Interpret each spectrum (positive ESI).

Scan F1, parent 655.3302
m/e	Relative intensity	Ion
655.3292	100	precursor
622.0226	10
559.2765	26
558.2787	63	C24H40N5O10+ (C5H7NO lost)
445.2382	9
425.2039	13
329.1510	6
328.1538	21
232.1402	7
231.1364	50	C11H15N6+
215.1080	12	C14H15O2+
211.1067	11
142.0496	20	C6H8NO3+
114.0552	10	C5H8NO2+
Interpretation: Ion C29H47N6O11+, likely [M+H]+ of C29H46N6O11; structure open. Class: Carboxylic acids and derivatives. Elutes at 1.6 min.
Candidates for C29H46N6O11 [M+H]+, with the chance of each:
- CC(C)C(NC(=O)C1CC(O)CN1C(=O)C(NC(=O)C1CC(O)CN1C(=O)C1CC(O)CN1C(=O)C1CCCN1)C(C)O)C(=O)O (in silico) (16%)
- something else (84%)

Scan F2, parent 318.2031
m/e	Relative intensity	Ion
316.2179	4
175.1203	11
160.1178	6
159.1133	100	C7H15N2O2+
159.0603	5
128.1071	5	C7H14NO+
123.1171	11	C9H15+
115.0396	8	C5H7O3+
114.0920	10	C6H12NO+
102.0916	33	C5H12NO+
86.0976	11	C5H12N+
84.0818	9	C5H10N+
72.0818	19	C4H10N+
70.0650	7	C4H8N+
Interpretation: Ion C14H28N3O5+, likely [M+H]+ of C14H27N3O5; structure open. Class: Carboxylic acids and derivatives. Elutes at 2.8 min.
Candidates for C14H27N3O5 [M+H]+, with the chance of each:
- Ser-Val-Leu, CC(C)CC(NC(=O)C(NC(=O)C(N)CO)C(C)C)C(=O)O (13%)
- Ser-Val-Ile, CCC(C)C(NC(=O)C(NC(=O)C(N)CO)C(C)C)C(=O)O (7%)
- something else (80%)

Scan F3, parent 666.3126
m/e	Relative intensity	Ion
666.3134	72	precursor
622.0322	36
535.2192	32	C20H35N6O9S+
320.1276	37
302.1168	32
285.1187	30
260.1603	57
243.1344	67	C11H19N2O4+
242.1506	66	C11H20N3O3+
233.0968	86
216.0984	70	C8H14N3O4+
205.1021	100
157.0972	62	C7H13N2O2+
101.0716	45	C4H9N2O+
Interpretation: Ion C26H48N7O11S+, likely [M+H]+ of C26H47N7O11S; structure open. Class: Carboxylic acids and derivatives. Elutes at 2.9 min.

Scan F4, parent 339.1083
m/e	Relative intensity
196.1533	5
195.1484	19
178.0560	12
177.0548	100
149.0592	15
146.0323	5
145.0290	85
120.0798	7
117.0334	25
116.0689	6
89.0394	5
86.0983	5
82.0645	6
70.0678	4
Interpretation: No confident match or formula. Elutes at 3.1 min.

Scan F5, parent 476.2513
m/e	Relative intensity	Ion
277.1397	7	C11H21N2O6+
276.1338	13
206.1019	11
205.0979	40	C11H13N2O2+
201.1240	45	C9H17N2O3+
188.0722	61	C11H10NO2+
187.1072	16
174.1324	11
173.1291	100	C8H17N2O2+
173.0975	10	C12H13O+
143.0810	7
120.0787	7
86.0970	12	C5H12N+
70.0665	9
Interpretation: Ion C23H34N5O6+, likely [M+H]+ of C23H33N5O6; structure open. Class: Polypeptides. Elutes at 3.3 min.
Candidates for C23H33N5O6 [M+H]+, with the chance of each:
- CC(C)CC(NC(=O)C(N)CO)C(=O)NC(C)C(=O)NC(Cc1c[nH]c2ccccc12)C(=O)O (in silico) (8%)
- CCC(C)C(NC(=O)C(N)CO)C(=O)NC(C)C(=O)NC(Cc1c[nH]c2ccccc12)C(=O)O (in silico) (3%)
- something else (89%)

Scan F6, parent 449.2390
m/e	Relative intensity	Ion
338.1334	14
264.1439	26
263.1397	100	C14H19N2O3+
217.1314	6
187.1094	7
166.0875	6	C9H12NO2+
160.1167	7
159.1127	45	C7H15N2O2+
136.0759	7	C8H10NO+
120.0831	6
116.0722	8
86.0985	10
72.0811	7	C4H10N+
70.0661	34	C4H8N+
Interpretation: Ion C22H33N4O6+, likely [M+H]+ of C22H32N4O6; structure open. Elutes at 3.3 min.
Candidates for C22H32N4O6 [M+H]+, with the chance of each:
- CC(C)C(NC(=O)C(N)CO)C(=O)N1CCCC1C(=O)NC(Cc1ccccc1)C(=O)O (in silico) (22%)
- something else (78%)

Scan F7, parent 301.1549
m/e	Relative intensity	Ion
281.1054	4
181.1026	7
180.1020	100	C10H14NO2+
138.0901	9
134.0987	7
130.0519	4
124.0763	43	C7H10NO+
122.0609	4	C7H8NO+
121.0922	6
120.0816	12	C8H10N+
94.0658	4	C6H8N+
Interpretation: Composition C17H21N2O3+; not identified further. Elutes at 3.6 min.

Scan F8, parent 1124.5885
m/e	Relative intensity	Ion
1124.5892	100	precursor
911.4601	19
910.4696	41	C42H72NO20+
701.3287	36
700.3253	92	C26H54NO20+
684.3004	26
683.2979	60	C26H51O20+
666.2688	15
601.2562	23
584.2333	16
425.2757	53	C20H41O9+
215.1389	61
189.0856	16
173.0923	16
Interpretation: Composition C53H90NO24+; not identified further. This ion alone may not settle the call. Elutes at 3.8 min.

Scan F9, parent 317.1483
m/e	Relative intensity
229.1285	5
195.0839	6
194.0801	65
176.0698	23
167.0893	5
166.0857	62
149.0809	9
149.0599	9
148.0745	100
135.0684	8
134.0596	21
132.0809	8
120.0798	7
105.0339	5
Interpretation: No annotation. Elutes at 4.0 min.

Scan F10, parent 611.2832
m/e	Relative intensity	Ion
611.2829	31	precursor
589.3011	4
490.2310	11	C26H33N3NaO5+
489.2215	5
488.2149	9
399.1235	5
367.1555	4
366.1511	21
365.1481	100
344.1696	5
343.1658	24	C19H23N2O4+
323.1360	4
321.1565	9	C15H21N4O4+
202.0844	4	C10H13NNaO2+
Interpretation: Ion C33H40N4NaO6+, likely [M+Na]+ of C33H40N4O6; structure open. Class: Tetrapyrroles and derivatives. Elutes at 4.3 min.
Candidates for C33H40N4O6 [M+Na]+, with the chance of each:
- C=CC1=C(C)C(Cc2[nH]c(Cc3[nH]c(CC4NC(=O)C(C)=C4C=C)c(C)c3CCC(=O)O)c(CCC(=O)O)c2C)NC1=O (46%)
- C=CC1=C(C)C(Cc2[nH]c(Cc3[nH]c(CC4NC(=O)C(C=C)=C4C)c(C)c3CCC(=O)O)c(CCC(=O)O)c2C)NC1=O (in silico) (4%)
- something else (50%)

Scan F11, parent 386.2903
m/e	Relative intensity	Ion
386.2889	50	precursor
384.2743	67
353.2489	22
205.1581	22
163.1487	29	C12H19+
157.0495	28	C7H9O4+
145.1023	19	C11H13+
144.1025	16	C7H14NO2+
133.1017	18	C10H13+
121.1017	15	C9H13+
107.0870	15
95.0863	15	C7H11+
93.0707	27	C7H9+
85.0290	100	C4H5O2+
Interpretation: acylcarnitine; CAR 14:1;O; C21H39NO5; [M+H]+. The places of the oxygens and of any double bond are not determined. Elutes at 4.8 min.

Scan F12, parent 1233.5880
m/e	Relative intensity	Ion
458.3717	7
457.3713	22	C30H49O3+
440.3613	12
439.3581	38	C30H47O2+
422.3528	9
421.3461	26
421.1331	7
289.0924	35	C12H17O8+
229.0703	30
169.0501	100	C8H9O4+
159.0276	8
141.0192	11	C6H5O4+
127.0391	13	C6H7O3+
109.0296	35	C6H5O2+
Interpretation: Composition C59H93O27+; not identified further. Class: Organooxygen compounds. Elutes at 4.9 min.

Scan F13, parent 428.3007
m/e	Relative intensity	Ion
428.3002	100	precursor
250.1901	9
249.1848	28	C16H25O2+
225.1862	14	C14H25O2+
213.1622	7
145.1018	6	C11H13+
144.1026	11	C7H14NO2+
135.1173	11	C10H15+
133.1017	7	C10H13+
123.0805	6	C8H11O+
121.1021	9	C9H13+
119.0875	6
109.1018	9	C8H13+
85.0291	19	C4H5O2+
Interpretation: Fragments are those of a acylcarnitine. Mass fits CAR 16:2;O2, C23H41NO6, as [M+H]+. Only the carbons, unsaturation and extra oxygens of the chain are known. Elutes at 5.1 min.

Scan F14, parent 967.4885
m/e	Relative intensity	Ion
885.4861	1
495.2378	1
416.2881	1
415.2847	3
399.2793	4
398.2751	27
397.2718	100	C24H38NaO3+
393.3202	2
392.3164	3
379.2613	1
359.2848	1
358.2837	5
357.2793	10
Interpretation: Composition C48H80NaO14S2+; not identified further. Class: Steroids and steroid derivatives. Elutes at 5.3 min.
Candidates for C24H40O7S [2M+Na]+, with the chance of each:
- CC(CCC(=O)O)C1CCC2C3CCC4CC(OS(=O)(=O)O)CCC4(C)C3CC(O)C12C (30%)
- Ursodeoxycholic acid 3-sulfate, CC(CCC(=O)O)C1CCC2C3C(O)CC4CC(OS(=O)(=O)O)CCC4(C)C3CCC12C (5%)
- something else (65%)

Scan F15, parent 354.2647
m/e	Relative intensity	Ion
354.2635	56	precursor
175.1477	33
161.1320	36
159.1173	33	C12H15+
151.1496	69	C11H19+
149.1326	29	C11H17+
147.1173	30	C11H15+
135.1184	34
119.0859	41	C9H11+
109.1019	32	C8H13+
95.0862	100	C7H11+
93.0706	24	C7H9+
85.0292	29	C4H5O2+
81.0708	75	C6H9+
Interpretation: Composition C20H36NO4+; not identified further. Elutes at 5.4 min.

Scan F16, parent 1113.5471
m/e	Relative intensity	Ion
615.3955	10	C29H59O13+
458.3679	12
457.3744	13
440.3627	12
439.3601	26	C30H47O2+
422.3522	8
421.3469	16
332.1055	7
331.1041	27	C14H19O9+
271.0822	8	C12H15O7+
211.0609	12	C10H11O5+
169.0500	100	C8H9O4+
127.0378	12	C4H8NaO3+
109.0296	27	C6H5O2+
Interpretation: Composition C53H86NaO23+; not identified further. This ion alone may not settle the call. Elutes at 5.5 min.

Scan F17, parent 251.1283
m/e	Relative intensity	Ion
223.1337	1
210.1228	9
209.1177	100	C12H17O3+ (C2H2O lost)
205.1241	2
163.1104	2
154.0593	4
153.0554	50	C8H9O3+ (C6H10O lost)
140.0424	5
139.0391	32	C7H7O3+
136.0485	3
135.0444	28	C8H7O2+
121.0284	6	C7H5O2+
107.0870	2
93.0336	2
Interpretation: Ion C14H19O4+, likely [M+H]+ of C14H18O4; structure open. Elutes at 5.6 min.

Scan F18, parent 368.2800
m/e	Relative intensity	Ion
368.2822	53	precursor
281.1090	7
189.1649	6	C14H21+
163.1490	7	C12H19+
157.0511	5	C7H9O4+
147.1175	6	C11H15+
144.1024	15	C7H14NO2+
133.1020	9	C10H13+
121.1018	5	C9H13+
109.1021	8	C8H13+
95.0874	5
93.0709	6	C7H9+
85.0291	100	C4H5O2+
81.0695	7	C6H9+
Interpretation: Composition C21H38NO4+; not identified further. Class: Fatty Acyls. Elutes at 5.6 min.

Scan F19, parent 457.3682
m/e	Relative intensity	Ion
205.1584	64
189.1637	75	C14H21+
187.1497	57	C14H19+
175.1492	92	C13H19+
173.1336	67	C13H17+
161.1328	71	C12H17+
159.1172	100	C12H15+
149.1333	53	C11H17+
147.1178	55	C11H15+
145.1022	65	C11H13+
133.1011	69	C10H13+
121.1015	64	C9H13+
119.0864	73	C9H11+
95.0872	53
Interpretation: Ion C30H49O3+, likely [M+H]+ of C30H48O3; structure open. Class: Prenol lipids. Elutes at 6.0 min.

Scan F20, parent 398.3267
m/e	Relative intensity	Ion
398.3275	81	precursor
379.3159	7
339.2551	12	C20H35O4+ (C3H9N lost)
311.2979	5
237.2217	5	C16H29O+
219.2130	5
173.1336	5	C13H17+
149.1323	4	C11H17+
144.1025	22	C7H14NO2+
121.1000	8
109.1000	8
86.0319	10
85.0289	100	C4H5O2+
81.0719	4
Interpretation: Lipid: CAR 16:1 (C23H43NO4, [M+H]+). Elutes at 6.4 min.

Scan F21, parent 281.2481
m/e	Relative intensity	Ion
175.1475	35
147.1178	62	C11H15+
135.1175	33	C10H15+
133.1015	83	C10H13+
121.1009	37	C9H13+
119.0862	66	C9H11+
109.1019	52	C8H13+
107.0867	33	C8H11+
105.0700	35	C8H9+
97.1023	46	C7H13+
95.0861	100	C7H11+
93.0708	58	C7H9+
83.0864	45	C6H11+
81.0711	59	C6H9+
Interpretation: Composition C18H33O2+; not identified further. Class: Fatty Acyls. Elutes at 6.9 min.

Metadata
Organism: Acinonyx jubatus
Instrument: maXis
Study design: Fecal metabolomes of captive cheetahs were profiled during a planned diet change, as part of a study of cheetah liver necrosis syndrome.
Material: feces
Method: C18 UHPLC, maXis Q-TOF, positive mode
Extract: 50% methanol
Treatment: beef-only diet
Title: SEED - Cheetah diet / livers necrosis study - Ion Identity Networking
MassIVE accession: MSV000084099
